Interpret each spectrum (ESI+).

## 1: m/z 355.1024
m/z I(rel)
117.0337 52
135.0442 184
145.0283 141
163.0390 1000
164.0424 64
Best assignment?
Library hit: Chlorogenic Acid; C16H18O9; [M+H]+; O=C(C=Cc1ccc(O)c(O)c1)OC1CC(O)(C(=O)O)CC(O)C1O. Ambiguous: Cryptochlorogenic acid (O=C(C=Cc1ccc(O)c(O)c1)OC1C(O)CC(O)(C(=O)O)CC1O) fits too. Belongs to Organic oxygen compounds / Organooxygen compounds. Eluted at 1.5 min.
Peaks: m/z 117.0337 C8H5O+ | m/z 135.0442 C8H7O2+ | m/z 145.0283 C9H5O2+

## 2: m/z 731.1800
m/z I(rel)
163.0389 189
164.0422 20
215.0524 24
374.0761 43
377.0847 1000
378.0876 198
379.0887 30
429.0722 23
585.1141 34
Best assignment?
Ion formula C32H36NaO18+; adduct and structure open. Likely class: Organooxygen compounds. Eluted at 2.1 min.
Peaks: m/z 377.0847 C16H18NaO9+

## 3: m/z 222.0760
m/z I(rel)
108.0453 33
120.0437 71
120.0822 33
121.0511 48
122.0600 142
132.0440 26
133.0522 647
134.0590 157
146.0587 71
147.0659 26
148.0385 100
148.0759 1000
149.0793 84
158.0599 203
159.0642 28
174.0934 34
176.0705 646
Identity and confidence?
Ion formula C11H12NO4+; adduct and structure open. Eluted at 2.0 min.
Peaks: m/z 120.0437 C7H6NO+ | m/z 122.0600 C7H8NO+ | m/z 133.0522 C8H7NO+• | m/z 148.0385 C8H6NO2+ | m/z 148.0759 C9H10NO+ | m/z 158.0599 C10H8NO+ | m/z 176.0705 C10H10NO2+

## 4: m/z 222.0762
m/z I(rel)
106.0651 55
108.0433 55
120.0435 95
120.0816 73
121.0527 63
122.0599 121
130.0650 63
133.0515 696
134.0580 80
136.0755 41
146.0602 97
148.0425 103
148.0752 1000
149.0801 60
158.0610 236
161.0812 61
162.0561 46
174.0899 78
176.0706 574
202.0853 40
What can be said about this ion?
Ion C11H12NO4+, likely [M+H]+ of C11H11NO4; structure open. Eluted at 2.0 min.
Peaks: m/z 106.0651 C7H8N+ | m/z 120.0435 C7H6NO+ | m/z 120.0816 C8H10N+ | m/z 122.0599 C7H8NO+ | m/z 130.0650 C9H8N+ | m/z 133.0515 C8H7NO+• | m/z 136.0755 C8H10NO+ | m/z 146.0602 C9H8NO+ | m/z 148.0752 C9H10NO+ | m/z 158.0610 C10H8NO+ | m/z 162.0561 C9H8NO2+ | m/z 176.0706 C10H10NO2+
Chance of each structure for C11H11NO4 [M+H]+: 1-(4-hydroxyphenyl)-5-oxopyrrolidine-2-carboxylic acid, O=C(O)C1CCC(=O)N1c1ccc(O)cc1 0.31 | O=C(O)C1CCc2ccc(O)cc2NC1=O 0.07 | O=C1CCC(C(=O)O)c2cc(O)ccc2N1 0.04 | O=C1CCC(C(=O)O)Nc2ccc(O)cc21 (in silico) 0.03 | something else 0.55

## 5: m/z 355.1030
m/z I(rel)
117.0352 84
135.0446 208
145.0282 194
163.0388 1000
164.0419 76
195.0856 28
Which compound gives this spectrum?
Neutral formula C16H18O9 ([M+H]+); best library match Chlorogenic Acid, SMILES O=C(C=Cc1ccc(O)c(O)c1)OC1CC(O)(C(=O)O)CC(O)C1O. Ambiguous: Cryptochlorogenic acid (O=C(C=Cc1ccc(O)c(O)c1)OC1C(O)CC(O)(C(=O)O)CC1O) fits too. Compound class: Organic oxygen compounds / Organooxygen compounds. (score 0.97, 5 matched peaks). Eluted at 2.6 min.
Peaks: m/z 135.0446 C8H7O2+ | m/z 145.0282 C9H5O2+

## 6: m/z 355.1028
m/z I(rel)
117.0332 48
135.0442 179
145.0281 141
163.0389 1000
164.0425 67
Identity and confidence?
[M+H]+, C16H18O9, O(C(=O)C=Cc1ccc(O)c(O)c1)C1CC(O)(C(=O)O)CC(O)C1O, Chlorogenic Acid [level 2] Could also be Cryptochlorogenic acid (O=C(C=Cc1ccc(O)c(O)c1)OC1C(O)CC(O)(C(=O)O)CC1O). Compound class: Organooxygen compounds. Eluted at 2.1 min.
Peaks: m/z 117.0332 C8H5O+ | m/z 135.0442 C8H7O2+ | m/z 145.0281 C9H5O2+

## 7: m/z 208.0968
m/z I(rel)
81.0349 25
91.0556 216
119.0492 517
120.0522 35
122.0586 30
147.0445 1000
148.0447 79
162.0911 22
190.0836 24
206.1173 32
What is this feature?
Ion formula C11H14NO3+; adduct and structure open. Likely class: Cinnamic acids and derivatives. Eluted at 2.0 min.
Peaks: m/z 119.0492 C8H7O+ | m/z 147.0445 C9H7O2+

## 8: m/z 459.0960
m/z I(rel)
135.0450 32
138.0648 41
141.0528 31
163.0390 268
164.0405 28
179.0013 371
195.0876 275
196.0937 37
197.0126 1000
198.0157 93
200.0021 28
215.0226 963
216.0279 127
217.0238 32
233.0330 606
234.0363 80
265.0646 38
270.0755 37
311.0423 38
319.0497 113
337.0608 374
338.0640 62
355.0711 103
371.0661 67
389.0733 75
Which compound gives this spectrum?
No confident match or formula. Eluted at 2.2 min.

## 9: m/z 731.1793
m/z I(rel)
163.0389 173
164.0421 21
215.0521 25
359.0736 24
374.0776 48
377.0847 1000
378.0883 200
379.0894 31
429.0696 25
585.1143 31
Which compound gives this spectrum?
Ion formula C32H36NaO18+; adduct and structure open. Likely class: Organooxygen compounds. Eluted at 2.1 min.
Peaks: m/z 377.0847 C16H18NaO9+

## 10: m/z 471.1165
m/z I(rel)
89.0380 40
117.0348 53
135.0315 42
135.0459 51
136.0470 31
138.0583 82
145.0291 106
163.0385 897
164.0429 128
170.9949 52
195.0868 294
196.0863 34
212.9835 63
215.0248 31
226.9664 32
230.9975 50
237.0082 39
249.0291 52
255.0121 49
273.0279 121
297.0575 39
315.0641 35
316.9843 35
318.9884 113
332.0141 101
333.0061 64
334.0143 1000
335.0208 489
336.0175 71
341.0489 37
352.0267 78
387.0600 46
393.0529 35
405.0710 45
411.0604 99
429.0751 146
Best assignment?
No annotation. Eluted at 2.2 min.

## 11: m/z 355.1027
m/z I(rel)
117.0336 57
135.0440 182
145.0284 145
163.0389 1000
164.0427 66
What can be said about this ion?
Chlorogenic Acid, C16H18O9, [M+H]+, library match (level 2). SMILES O=C(C=Cc1ccc(O)c(O)c1)OC1CC(O)(C(=O)O)CC(O)C1O Ambiguous: Cryptochlorogenic acid (O=C(C=Cc1ccc(O)c(O)c1)OC1C(O)CC(O)(C(=O)O)CC1O) fits too. Class: Organic oxygen compounds / Organooxygen compounds. Eluted at 2.1 min.
Peaks: m/z 117.0336 C8H5O+ | m/z 135.0440 C8H7O2+ | m/z 145.0284 C9H5O2+

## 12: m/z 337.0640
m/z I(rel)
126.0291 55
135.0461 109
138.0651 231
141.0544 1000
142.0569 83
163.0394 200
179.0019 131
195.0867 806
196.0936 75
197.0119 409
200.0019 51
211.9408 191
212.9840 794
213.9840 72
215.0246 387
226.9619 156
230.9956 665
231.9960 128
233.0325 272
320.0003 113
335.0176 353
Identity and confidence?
Unknown. Eluted at 2.2 min.

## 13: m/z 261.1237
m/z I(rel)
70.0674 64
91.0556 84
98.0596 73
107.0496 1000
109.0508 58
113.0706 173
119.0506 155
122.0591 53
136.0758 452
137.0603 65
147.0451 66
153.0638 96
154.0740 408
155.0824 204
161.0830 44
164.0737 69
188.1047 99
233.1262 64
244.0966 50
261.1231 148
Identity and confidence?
cyclo(tyrosyl-prolyl), C14H16N2O3, [M+H]+, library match (level 2). SMILES O=C1C(Cc2ccc(O)cc2)N=C(O)C2CCCN12. (Organic acids and derivatives > Carboxylic acids and derivatives). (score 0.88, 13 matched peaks). Eluted at 1.4 min.
Peaks: m/z 98.0596 C5H8NO+ | m/z 107.0496 C7H7O+ hydroxybenzyl | m/z 113.0706 C5H9N2O+ | m/z 136.0758 C8H10NO+ tyrosine immonium | m/z 147.0451 C9H7O2+ | m/z 154.0740 C7H10N2O2+• | m/z 155.0824 C7H11N2O2+ (*C1N=C(O)C2CCCN2C1=O) | m/z 261.1231 C14H17N2O3+ precursor

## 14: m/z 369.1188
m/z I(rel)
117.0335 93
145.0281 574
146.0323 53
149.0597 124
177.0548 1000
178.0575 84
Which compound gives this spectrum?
3-O-Feruloylquinic acid, COc1cc(C=CC(=O)OC2CC(O)(C(=O)O)CC(O)C2O)ccc1O or a close isomer (C17H20O9, [M+H]+). Likely class: Organooxygen compounds. Eluted at 2.3 min.
Peaks: m/z 117.0335 C8H5O+ | m/z 145.0281 C9H5O2+ | m/z 149.0597 C9H9O2+ | m/z 177.0548 C10H9O3+
Chance of each structure for C17H20O9 [M+H]+: 3-O-Feruloylquinic acid, COc1cc(C=CC(=O)OC2CC(O)(C(=O)O)CC(O)C2O)ccc1O 0.38 | COc1ccc(C=CC(=O)OC2CC(O)(C(=O)O)CC(O)C2O)cc1O 0.08 | 4-Feruloylquinic acid, COc1cc(C=CC(=O)OC2C(O)CC(O)(C(=O)O)CC2O)ccc1O 0.04 | something else 0.50

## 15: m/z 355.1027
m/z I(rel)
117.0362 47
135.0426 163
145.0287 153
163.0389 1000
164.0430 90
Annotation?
Chlorogenic Acid, C16H18O9, [M+H]+, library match (level 2). SMILES O=C(C=Cc1ccc(O)c(O)c1)OC1CC(O)(C(=O)O)CC(O)C1O The isomer Cryptochlorogenic acid (O=C(C=Cc1ccc(O)c(O)c1)OC1C(O)CC(O)(C(=O)O)CC1O) fits about as well. (Organic oxygen compounds / Organooxygen compounds). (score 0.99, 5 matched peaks). Eluted at 2.6 min.
Peaks: m/z 145.0287 C9H5O2+

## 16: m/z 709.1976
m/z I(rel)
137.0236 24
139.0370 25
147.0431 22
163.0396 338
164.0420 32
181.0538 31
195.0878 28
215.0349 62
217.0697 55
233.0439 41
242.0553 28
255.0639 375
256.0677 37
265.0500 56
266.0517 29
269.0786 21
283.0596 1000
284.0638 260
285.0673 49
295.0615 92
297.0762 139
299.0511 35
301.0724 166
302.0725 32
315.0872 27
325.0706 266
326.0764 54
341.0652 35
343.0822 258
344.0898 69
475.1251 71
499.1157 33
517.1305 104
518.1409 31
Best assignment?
Ion formula C32H37O18+; adduct and structure open. Eluted at 2.6 min.
Peaks: m/z 215.0349 C12H7O4+ | m/z 233.0439 C12H9O5+ | m/z 265.0500 C16H9O4+ | m/z 283.0596 C16H11O5+ | m/z 295.0615 C17H11O5+ | m/z 297.0762 C17H13O5+ | m/z 325.0706 C18H13O6+ | m/z 343.0822 C18H15O7+ | m/z 475.1251 C23H23O11+

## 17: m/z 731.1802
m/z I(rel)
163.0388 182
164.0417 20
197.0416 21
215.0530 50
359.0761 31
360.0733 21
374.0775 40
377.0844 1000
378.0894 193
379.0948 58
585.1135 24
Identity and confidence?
Ion formula C32H36NaO18+; adduct and structure open. Likely class: Organooxygen compounds. Eluted at 1.6 min.
Peaks: m/z 215.0530 C7H12NaO6+ | m/z 377.0844 C16H18NaO9+

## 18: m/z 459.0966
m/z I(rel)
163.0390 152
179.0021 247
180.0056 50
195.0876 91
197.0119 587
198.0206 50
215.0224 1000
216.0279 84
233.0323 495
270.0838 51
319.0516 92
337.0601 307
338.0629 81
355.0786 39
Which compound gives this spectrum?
No annotation. Eluted at 2.2 min.

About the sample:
Source given for the study: food metagenome
MS platform: maXis
Preparation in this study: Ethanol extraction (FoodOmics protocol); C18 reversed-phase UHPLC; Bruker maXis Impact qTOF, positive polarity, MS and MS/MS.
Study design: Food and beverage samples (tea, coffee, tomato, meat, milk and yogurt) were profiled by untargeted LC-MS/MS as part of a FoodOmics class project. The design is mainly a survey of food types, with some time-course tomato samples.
Extract: ethanol
Material: coffee
Method: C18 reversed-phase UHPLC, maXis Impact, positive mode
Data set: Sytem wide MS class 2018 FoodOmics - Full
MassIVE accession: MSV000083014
